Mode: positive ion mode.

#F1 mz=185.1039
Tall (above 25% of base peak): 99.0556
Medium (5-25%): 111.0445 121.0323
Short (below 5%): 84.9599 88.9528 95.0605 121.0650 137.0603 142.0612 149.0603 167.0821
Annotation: The ion is C7H13N4O2+. (p = 0.91). It comes off at 286 s.
Assigned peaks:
99.0556 = C4H7N2O+
142.0612 = C5H8N3O2+

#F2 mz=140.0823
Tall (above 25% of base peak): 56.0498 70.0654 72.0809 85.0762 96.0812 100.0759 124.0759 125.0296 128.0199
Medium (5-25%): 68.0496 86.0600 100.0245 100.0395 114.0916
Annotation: The ion is C6H10N3O+. (p = 0.99). It comes off at 408 s.
Assigned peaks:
56.0498 = C3H6N+
68.0496 = C4H6N+
70.0654 = C4H8N+
72.0809 = C4H10N+
85.0762 = C4H9N2+
86.0600 = C4H8NO+
100.0759 = C5H10NO+

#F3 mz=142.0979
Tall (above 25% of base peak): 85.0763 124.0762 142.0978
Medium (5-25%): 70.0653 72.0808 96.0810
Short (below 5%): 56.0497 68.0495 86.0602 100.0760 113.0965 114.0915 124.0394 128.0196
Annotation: The ion is C6H12N3O+. May be an in-source fragment. (p = 0.98). It comes off at 412 s.
Assigned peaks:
56.0497 = C3H6N+
70.0653 = C4H8N+
72.0808 = C4H10N+
85.0763 = C4H9N2+
86.0602 = C4H8NO+
100.0760 = C5H10NO+
142.0978 = precursor

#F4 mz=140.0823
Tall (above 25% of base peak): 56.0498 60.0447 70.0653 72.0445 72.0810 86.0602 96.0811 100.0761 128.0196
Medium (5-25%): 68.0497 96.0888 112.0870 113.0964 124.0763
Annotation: The ion is C6H10N3O+. (p = 0.99). It comes off at 446 s.
Assigned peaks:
56.0498 = C3H6N+
60.0447 = C2H6NO+
68.0497 = C4H6N+
70.0653 = C4H8N+
72.0445 = C3H6NO+
72.0810 = C4H10N+
86.0602 = C4H8NO+
100.0761 = C5H10NO+
112.0870 = C5H10N3+

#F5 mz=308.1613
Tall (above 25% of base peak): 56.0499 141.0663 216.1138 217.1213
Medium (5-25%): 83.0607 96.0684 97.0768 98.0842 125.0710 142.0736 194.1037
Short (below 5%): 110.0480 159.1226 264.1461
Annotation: Best formula C15H21N3O4 as [M+H]+; not identified further. It comes off at 464 s.
Assigned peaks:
56.0499 = C3H6N+
83.0607 = C4H7N2+
97.0768 = C5H9N2+
125.0710 = C6H9N2O+
141.0663 = C6H9N2O2+
216.1138 = C12H14N3O+
217.1213 = C12H15N3O+•

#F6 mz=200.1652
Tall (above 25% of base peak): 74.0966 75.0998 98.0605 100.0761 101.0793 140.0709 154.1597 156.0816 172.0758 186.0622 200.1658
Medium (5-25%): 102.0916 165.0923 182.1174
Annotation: Likely formula C11H21NO2 ([M+H]+, ion C11H22NO2+). Likely class: Carboxylic acids and derivatives. (p = 0.92). It comes off at 512 s.
Assigned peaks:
74.0966 = C4H12N+
98.0605 = C5H8NO+
100.0761 = C5H10NO+
102.0916 = C5H12NO+
154.1597 = C10H20N+
200.1658 = precursor

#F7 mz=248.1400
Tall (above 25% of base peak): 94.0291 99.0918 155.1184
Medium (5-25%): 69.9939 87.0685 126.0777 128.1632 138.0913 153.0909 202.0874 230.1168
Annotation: Likely formula C13H17N3O2 ([M+H]+, ion C13H18N3O2+). (p = 0.97). It comes off at 595 s.
Assigned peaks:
94.0291 = C5H4NO+
99.0918 = C5H11N2+
138.0913 = C8H12NO+
153.0909 = C9H13O2+
155.1184 = C8H15N2O+
202.0874 = C12H12NO2+

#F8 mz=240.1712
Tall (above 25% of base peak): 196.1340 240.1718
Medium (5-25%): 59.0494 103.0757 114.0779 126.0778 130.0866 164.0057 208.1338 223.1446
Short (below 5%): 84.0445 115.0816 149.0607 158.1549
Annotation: The ion is C12H22N3O2+. (p = 0.96). It comes off at 603 s.
Assigned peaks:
59.0494 = C3H7O+
84.0445 = C4H6NO+
103.0757 = C5H11O2+
130.0866 = C6H12NO2+
196.1340 = C11H18NO2+
223.1446 = C12H19N2O2+
240.1718 = precursor

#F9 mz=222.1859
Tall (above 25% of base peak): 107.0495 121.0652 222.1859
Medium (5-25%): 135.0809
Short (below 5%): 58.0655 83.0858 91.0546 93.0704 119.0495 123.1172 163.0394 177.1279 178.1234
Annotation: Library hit: Tapentadol; C14H23NO; [M+H]+; CCC(c1cccc(O)c1)C(C)CN(C)C. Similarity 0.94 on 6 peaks. It comes off at 681 s.
Assigned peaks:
58.0655 = C3H8N+ dimethyliminium
91.0546 = C7H7+ benzyl/tropylium
93.0704 = C7H9+
107.0495 = C7H7O+
121.0652 = C8H9O+
135.0809 = C9H11O+ (*C(CC)c1cccc(O)c1)
222.1859 = precursor

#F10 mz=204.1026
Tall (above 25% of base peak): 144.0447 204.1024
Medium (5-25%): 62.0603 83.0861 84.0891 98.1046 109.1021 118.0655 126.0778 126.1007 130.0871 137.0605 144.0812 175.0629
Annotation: The ion is C12H14NO2+. (p = 0.99). It comes off at 773 s.
Assigned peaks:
62.0603 = C2H8NO+
83.0861 = C6H11+
118.0655 = C8H8N+
137.0605 = C8H9O2+
144.0447 = C9H6NO+
144.0812 = C10H10N+
175.0629 = C10H9NO2+•
204.1024 = precursor

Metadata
Mass spectrometer: Q Exactive
Preparation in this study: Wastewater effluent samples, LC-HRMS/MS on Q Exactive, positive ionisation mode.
This injection: material: wastewater effluent; method: positive mode LC-MS/MS Q Exactive
Title: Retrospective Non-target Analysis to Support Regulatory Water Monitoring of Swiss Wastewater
